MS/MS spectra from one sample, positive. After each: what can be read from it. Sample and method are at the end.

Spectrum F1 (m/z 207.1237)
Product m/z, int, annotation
83.0606, 0.223, C4H7N2+
84.0444, 0.070, C4H6NO+
115.9640, 0.869, 
124.0866, 0.423, C6H10N3+ (loss of C4H5NO)
133.9744, 0.232, 
148.0867, 0.404, C8H10N3+ (loss of C2H5NO)
165.0768, 0.043, C7H9N4O+ (loss of C3H6)
165.1134, 1.000, C8H13N4+ (loss of C2H2O)
165.9908, 0.057, 
166.0974, 0.525, C8H12N3O+ (loss of C2H3N)
184.0015, 0.151, 
207.1242, 0.426, C10H15N4O+ precursor
ID: Composition C10H15N4O+; not identified further. (p = 0.95). Elutes at 704 s.

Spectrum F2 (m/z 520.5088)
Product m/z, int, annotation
82.0653, 0.049, C5H8N+
252.2687, 0.114, C17H34N+
264.2685, 1.000, C18H34N+
265.2718, 0.043, 
282.2797, 0.111, C18H36NO+
ID: Cer 18:1;O2/16:0, C34H67NO3, [M+H-H2O]+; ceramide by its class-specific fragments. Double-bond positions are not determined. Elutes at 624 s.

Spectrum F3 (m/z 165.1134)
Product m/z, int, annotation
59.0609, 0.032, C2H7N2+
66.0342, 0.047, C4H4N+ (loss of C4H9N3)
83.0605, 0.672, C4H7N2+ (loss of C4H6N2)
107.0603, 0.192, C6H7N2+ (loss of C2H6N2)
115.9640, 0.016, 
123.0916, 0.037, C7H11N2+ (loss of CH2N2)
124.0869, 0.328, C6H10N3+ (loss of C2H3N)
125.0710, 0.029, 
125.0821, 0.086, C5H9N4+ (loss of C3H4)
142.9669, 0.030, 
147.0916, 0.021, 
148.0868, 0.711, C8H10N3+ (loss of NH3)
149.0823, 0.017, 
165.1136, 1.000, C8H13N4+ precursor
ID: Composition C8H13N4+; not identified further. (p = 1.00). Elutes at 708 s.

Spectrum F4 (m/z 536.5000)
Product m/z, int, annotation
211.8629, 0.040, 
247.0692, 0.039, 
252.2684, 0.201, C17H34N+
264.2682, 1.000, C18H34N+
278.8798, 0.044, 
282.2793, 0.168, C18H36NO+
480.5143, 0.044, C32H66NO+ (loss of C2O2)
ID: Likely formula C34H65NO3 ([M+H]+, ion C34H66NO3+). Likely class: Sphingolipids. (p = 0.98). Elutes at 603 s.

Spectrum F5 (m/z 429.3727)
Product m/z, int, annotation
73.9994, 0.058, 
79.0534, 0.052, C6H7+
81.0702, 0.313, C6H9+
109.1012, 0.082, C8H13+
159.1166, 0.077, C12H15+
235.9026, 0.064, 
375.7848, 0.066, 
406.1006, 0.070, 
411.3637, 0.144, C29H47O+ (loss of H2O)
429.3744, 1.000, C29H49O2+ precursor
ID: Composition C29H49O2+; not identified further. (p = 0.99). Elutes at 555 s.

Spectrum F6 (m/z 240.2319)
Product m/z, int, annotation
52.0064, 0.019, 
55.0548, 0.102, C4H7+
57.0703, 0.047, C4H9+
60.0448, 0.297, C2H6NO+
69.0702, 0.327, C5H9+
83.0857, 0.235, C6H11+
85.1013, 0.034, C6H13+
97.1013, 0.203, C7H13+
111.1167, 0.173, C8H15+
125.1319, 0.042, C9H17+
157.9398, 0.028, 
198.2214, 0.549, C13H28N+ (loss of C2H2O)
240.2321, 1.000, C15H30NO+ precursor
ID: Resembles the [M+H-H2O]+ spectrum of N-(10-hydroxy-10-methylundecyl)acetamide (CC(=O)NCCCCCCCCCC(C)(C)O, m/z 226.2165); the precursor differs by +CH2. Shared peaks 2, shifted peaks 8. Ion formula C15H30NO+. Probably one more CH2 (methylated form or homolog); the site is not known. The formula is firmer than the structure. Elutes at 710 s.

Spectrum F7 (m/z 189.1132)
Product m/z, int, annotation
66.0342, 0.014, 
107.0604, 0.310, C6H7N2+ (loss of C4H6N2)
121.0763, 0.011, 
123.1149, 0.009, 
128.9445, 0.009, 
134.0706, 0.010, 
147.0923, 0.014, 
148.0869, 0.410, C8H10N3+ (loss of C2H3N)
149.0715, 0.038, 
149.0825, 0.021, C7H9N4+ (loss of C3H4)
161.1073, 0.009, 
162.1019, 0.011, 
172.0869, 0.281, C10H10N3+ (loss of NH3)
189.1138, 1.000, C10H13N4+ precursor
ID: Composition C10H13N4+; not identified further. May be an in-source fragment. (p = 0.99). Elutes at 706 s.

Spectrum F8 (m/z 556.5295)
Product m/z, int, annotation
60.0448, 0.917, C2H6NO+
81.0701, 0.236, C6H9+
83.0857, 0.262, C6H11+
95.0854, 0.334, C7H11+
97.1012, 0.141, C7H13+
109.1012, 0.135, C8H13+
264.2682, 0.332, C18H34N+
266.2845, 0.414, C18H36N+
282.2784, 0.374, C18H36NO+
284.2954, 0.756, C18H38NO+
300.2892, 0.322, C18H38NO2+
520.5094, 0.241, C34H66NO2+ (loss of 2 H2O)
538.5197, 1.000, C34H68NO3+ (loss of H2O)
539.5195, 0.124, 
ID: Likely formula C34H69NO4 ([M+H]+, ion C34H70NO4+). Likely class: Sphingolipids. (p = 0.96). Elutes at 607 s.

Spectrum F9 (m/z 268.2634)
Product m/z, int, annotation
53.0246, 0.033, 
55.0546, 0.048, C4H7+
57.0704, 0.072, C4H9+
60.0448, 0.200, C2H6NO+
69.0703, 0.304, C5H9+
80.9484, 0.067, 
83.0856, 0.276, C6H11+
91.8971, 0.052, 
97.1012, 0.083, C7H13+
163.0320, 0.053, 
226.2527, 0.424, C15H32N+ (loss of C2H2O)
254.7178, 0.054, 
268.2630, 1.000, C17H34NO+ precursor
ID: Composition C17H34NO+; not identified further. (p = 1.00). Elutes at 710 s.

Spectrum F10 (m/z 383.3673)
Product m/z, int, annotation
81.0701, 0.504, C6H9+
83.0859, 0.290, C6H11+
95.0857, 0.416, C7H11+
107.0858, 0.138, C8H11+
109.1012, 0.384, C8H13+
123.1172, 0.161, C9H15+
133.1011, 0.128, C10H13+
135.1171, 0.625, C10H15+
147.1170, 0.724, C11H15+
149.1326, 0.132, C11H17+
161.1323, 0.599, C12H17+
175.1492, 0.295, C13H19+
189.1634, 0.118, C14H21+
383.3683, 1.000, C28H47+ precursor
ID: Composition C28H47+; not identified further. (p = 1.00). Elutes at 517 s.
Structure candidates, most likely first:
Campesterol, CC(C)C(C)CCC(C)C1CCC2C3CC=C4CC(O)CCC4(C)C3CCC12C as [M+H-H2O]+ (0.26)
6alpha-hydroxycampestanol, CC(C)C(C)CCC(C)C1CCC2C3CC(O)C4CC(O)CCC4(C)C3CCC12C as [M+H-2H2O]+ (0.04)
none of these (0.70)

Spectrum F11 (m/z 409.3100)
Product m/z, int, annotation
81.0700, 0.242, C6H9+
93.0700, 0.087, C7H9+
95.0855, 0.187, C7H11+
107.0855, 0.110, C8H11+
109.1015, 0.186, C8H13+
121.1010, 0.155, C9H13+
135.1166, 0.120, C10H15+
151.0755, 1.000, C9H11O2+
165.0912, 0.120, C10H13O2+
189.0917, 0.156, C12H13O2+
191.1067, 0.331, C12H15O2+
203.1070, 0.092, C13H15O2+
203.1794, 0.115, C15H23+
409.3106, 0.265, C28H41O2+ precursor
ID: Composition C28H41O2+; not identified further. Likely class: Prenol lipids. (p = 0.99). Elutes at 547 s.
Structure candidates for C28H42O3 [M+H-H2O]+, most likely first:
13'-Hydroxy-gamma-tocotrienol, CC(=CCCC(C)=CCCC(C)=CCCC1(C)CCc2cc(O)c(C)c(C)c2O1)CO (0.13)
none of these (0.87)

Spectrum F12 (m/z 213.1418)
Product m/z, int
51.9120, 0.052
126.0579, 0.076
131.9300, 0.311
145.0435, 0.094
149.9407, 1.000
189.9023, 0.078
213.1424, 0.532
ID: Not annotated. Elutes at 536 s.

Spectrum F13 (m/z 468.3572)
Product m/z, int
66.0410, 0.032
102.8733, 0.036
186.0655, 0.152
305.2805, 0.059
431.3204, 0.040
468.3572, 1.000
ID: Unknown. Elutes at 525 s.

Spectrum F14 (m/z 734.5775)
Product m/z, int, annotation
60.0448, 0.770, C2H6NO+
90.0551, 0.069, C3H8NO2+
95.0856, 0.062, C7H11+
118.9420, 0.062, 
264.2681, 0.400, C18H34N+
282.2791, 1.000, C18H36NO+
299.2719, 0.067, 
300.2899, 0.328, C18H38NO2+
385.3698, 0.072, 
461.1570, 0.068, 
475.4581, 0.081, 
554.5145, 0.417, C34H68NO4+
594.4486, 0.076, 
683.6854, 0.094, 
ID: Likely formula C40H79NO10 ([M+H]+, ion C40H80NO10+). (p = 0.94). Elutes at 550 s.

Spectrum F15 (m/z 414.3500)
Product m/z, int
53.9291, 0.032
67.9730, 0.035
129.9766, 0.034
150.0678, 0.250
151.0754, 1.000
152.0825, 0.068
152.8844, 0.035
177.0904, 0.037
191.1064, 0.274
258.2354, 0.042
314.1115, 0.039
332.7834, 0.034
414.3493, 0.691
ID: Unknown. Elutes at 509 s.

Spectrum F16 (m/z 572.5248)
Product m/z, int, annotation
60.0449, 1.000, C2H6NO+
67.0546, 0.047, C5H7+
83.0855, 0.060, C6H11+
86.0600, 0.059, C4H8NO+
95.0856, 0.041, C7H11+
252.2676, 0.078, 
254.2836, 0.046, C17H36N+
264.2679, 0.494, C18H34N+
265.2524, 0.189, C18H33O+
272.2576, 0.071, C16H34NO2+
282.2791, 0.901, C18H36NO+
300.2893, 0.283, C18H38NO2+
536.5002, 0.075, 
554.5163, 0.319, C34H68NO4+ (loss of H2O)
ID: Likely formula C34H69NO5 ([M+H]+, ion C34H70NO5+). Likely class: Sphingolipids. (p = 0.98). Elutes at 549 s.

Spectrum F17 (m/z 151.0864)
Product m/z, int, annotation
50.9382, 0.031, 
68.0496, 0.147, C4H6N+ (loss of C4H5NO)
68.9675, 0.038, 
69.0453, 0.042, C3H5N2+ (loss of C5H6O)
91.0380, 0.040, 
109.0758, 0.187, C6H9N2+ (loss of C2H2O)
110.0601, 0.205, C6H8NO+ (loss of C2H3N)
110.0717, 0.053, 
123.0914, 0.050, C7H11N2+ (loss of CO)
125.0711, 0.039, C6H9N2O+ (loss of C2H2)
135.0556, 0.048, C7H7N2O+ (loss of CH4)
151.0867, 1.000, C8H11N2O+ precursor
ID: Composition C8H11N2O+; not identified further. (p = 1.00). Elutes at 703 s.

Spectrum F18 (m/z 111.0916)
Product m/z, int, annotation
69.0450, 0.020, C3H5N2+ (loss of C3H6)
70.0654, 0.186, C4H8N+ (loss of C2H3N)
83.0605, 0.013, C4H7N2+ (loss of C2H4)
93.0447, 0.007, 
111.0916, 1.000, C6H11N2+ precursor
ID: Composition C6H11N2+; not identified further. (p = 1.00). Elutes at 707 s.

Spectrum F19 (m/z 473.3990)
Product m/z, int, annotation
57.0704, 0.086, C4H9+
69.0703, 0.105, C5H9+
71.0860, 0.055, C5H11+
83.0857, 0.076, C6H11+
100.8727, 0.059, 
147.0808, 0.130, C10H11O+
149.0953, 0.060, C10H13O+
165.0912, 0.573, C10H13O2+
207.1015, 1.000, C12H15O3+
208.1046, 0.097, 
430.0929, 0.068, 
ID: C31H52O3, seen as [M+H]+. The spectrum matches alpha-TOCHOPHERYL ACETATE, CC(=O)Oc1c(C)c(C)c2c(c1C)CCC(C)(CCCC(C)CCCC(C)CCCC(C)C)O2 (MSI level 2). The spectrum does not place double bonds or branches. Elutes at 618 s.

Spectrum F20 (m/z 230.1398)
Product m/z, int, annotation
82.0652, 0.009, 
107.0603, 0.020, C6H7N2+
124.0868, 0.034, C6H10N3+
148.0869, 0.324, C8H10N3+ (loss of C4H6N2)
149.0706, 0.012, 
149.0824, 0.009, 
172.0869, 0.023, C10H10N3+ (loss of C2H6N2)
189.1135, 0.130, C10H13N4+ (loss of C2H3N)
190.0975, 0.007, 
213.1139, 0.015, C12H13N4+ (loss of NH3)
230.1401, 1.000, C12H16N5+ precursor
ID: Composition C12H16N5+; not identified further. Likely class: Diazines. (p = 1.00). Elutes at 708 s.

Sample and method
Sample origin: Mus musculus
Instrument: Q Exactive
Study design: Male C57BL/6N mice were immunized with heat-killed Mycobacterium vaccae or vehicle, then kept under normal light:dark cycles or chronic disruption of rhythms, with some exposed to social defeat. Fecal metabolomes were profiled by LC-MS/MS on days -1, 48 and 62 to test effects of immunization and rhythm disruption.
Run details: strain: C57BL/6N; latitude and longitude as deposited: 40.10 N, 107.25 W; setting: normal light:dark cycle; material: feces; treatment: heat-killed Mycobacterium vaccae immunization (vs vehicle); social defeat: SHC; time: day -1; method: C18 reverse phase, positive mode, Q Exactive
Study: ONR Primary - Stool
Keywords: GNPS, stool, sleep, metabolomics
MassIVE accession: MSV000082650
